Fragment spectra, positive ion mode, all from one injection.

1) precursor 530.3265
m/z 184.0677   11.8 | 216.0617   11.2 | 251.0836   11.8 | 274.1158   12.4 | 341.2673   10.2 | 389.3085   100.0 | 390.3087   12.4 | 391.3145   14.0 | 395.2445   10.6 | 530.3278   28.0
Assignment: No confident match or formula. tR 4.6 min.

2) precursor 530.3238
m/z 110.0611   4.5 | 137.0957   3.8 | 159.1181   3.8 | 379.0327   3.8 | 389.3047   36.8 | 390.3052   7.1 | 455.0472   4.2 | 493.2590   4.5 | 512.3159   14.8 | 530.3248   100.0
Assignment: Level 3: LPE 22:4 | C27H48NO7P | [M+H]+. tR 4.8 min.
Assigned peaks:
- 530.3248: precursor
- 389.3047: C25H41O3+ (loss of C2H8NO4P)
- 137.0957: C9H13O+

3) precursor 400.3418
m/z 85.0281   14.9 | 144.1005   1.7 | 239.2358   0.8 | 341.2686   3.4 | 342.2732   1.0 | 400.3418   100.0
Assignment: Level 3: CAR 16:0 | C23H45NO4 | [M+H]+. tR 4.8 min.
Assigned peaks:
- 400.3418: precursor
- 341.2686: C20H37O4+ (loss of C3H9N)
- 239.2358: C16H31O+ (loss of C7H15NO3)
- 144.1005: C7H14NO2+
- 85.0281: C4H5O2+

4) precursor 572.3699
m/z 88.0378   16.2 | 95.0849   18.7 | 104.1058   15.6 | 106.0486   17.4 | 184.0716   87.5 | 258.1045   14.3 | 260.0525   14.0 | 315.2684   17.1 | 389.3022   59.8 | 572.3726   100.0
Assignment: lysophosphatidylcholine; LPC 22:4; C30H54NO7P; [M+H]+. Double-bond position and branching are not determined. tR 4.8 min.
Assigned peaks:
- 572.3726: precursor
- 389.3022: C25H41O3+ (loss of C5H14NO4P)
- 184.0716: C9H12O4+•
- 106.0486: C3H8NO3+
- 104.1058: C5H14NO+
- 95.0849: C7H11+

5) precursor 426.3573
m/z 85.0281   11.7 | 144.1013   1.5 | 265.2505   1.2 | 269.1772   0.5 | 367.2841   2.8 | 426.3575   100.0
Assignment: Lipid: CAR 18:1 (C25H47NO4, [M+H]+). tR 5.1 min.
Assigned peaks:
- 426.3575: precursor
- 367.2841: C22H39O4+ (loss of C3H9N)
- 265.2505: C18H33O+ (loss of C7H15NO3)
- 144.1013: C7H14NO2+
- 85.0281: C4H5O2+

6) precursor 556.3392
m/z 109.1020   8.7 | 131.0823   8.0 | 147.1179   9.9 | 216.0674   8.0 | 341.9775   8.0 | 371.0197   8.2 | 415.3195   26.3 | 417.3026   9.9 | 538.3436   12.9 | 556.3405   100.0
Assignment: lysophosphatidylethanolamine; LPE 24:5; C29H50NO7P; [M+H]+. Double-bond position and branching are not determined. tR 5.1 min.
Assigned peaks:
- 556.3405: precursor
- 415.3195: C27H43O3+ (loss of C2H8NO4P)

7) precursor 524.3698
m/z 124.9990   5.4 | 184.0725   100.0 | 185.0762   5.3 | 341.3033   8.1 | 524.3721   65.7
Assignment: The ion is C26H55NO7P+. Class: Glycerophospholipids. tR 5.2 min.
Assigned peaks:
- 524.3721: precursor
- 341.3033: C21H41O3+ (loss of C5H14NO4P)
- 184.0725: C5H15NO4P+
- 124.9990: C2H6O4P+

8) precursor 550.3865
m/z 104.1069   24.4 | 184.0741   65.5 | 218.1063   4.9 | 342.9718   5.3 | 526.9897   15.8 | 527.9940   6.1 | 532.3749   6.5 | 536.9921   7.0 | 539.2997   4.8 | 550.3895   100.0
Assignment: Fragments are those of a lysophosphatidylcholine. Mass fits LPC 20:1, C28H56NO7P, as [M+H]+. tR 5.6 min.
Assigned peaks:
- 550.3895: precursor
- 532.3749: C28H55NO6P+ (loss of H2O)
- 184.0741: C12H10NO+
- 104.1069: C5H14NO+

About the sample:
Sample origin: Mus musculus
Mass spectrometer: Bruker impact HD (Q-TOF)
Study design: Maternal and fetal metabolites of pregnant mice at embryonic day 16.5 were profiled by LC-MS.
Time: embryonic day 16.5
Study: Maternal and fetal metabolites GF/SPF E16.5 (mouse)
Keywords: Fetomaternal, Germ-Free, Pregnancy, Microbiome
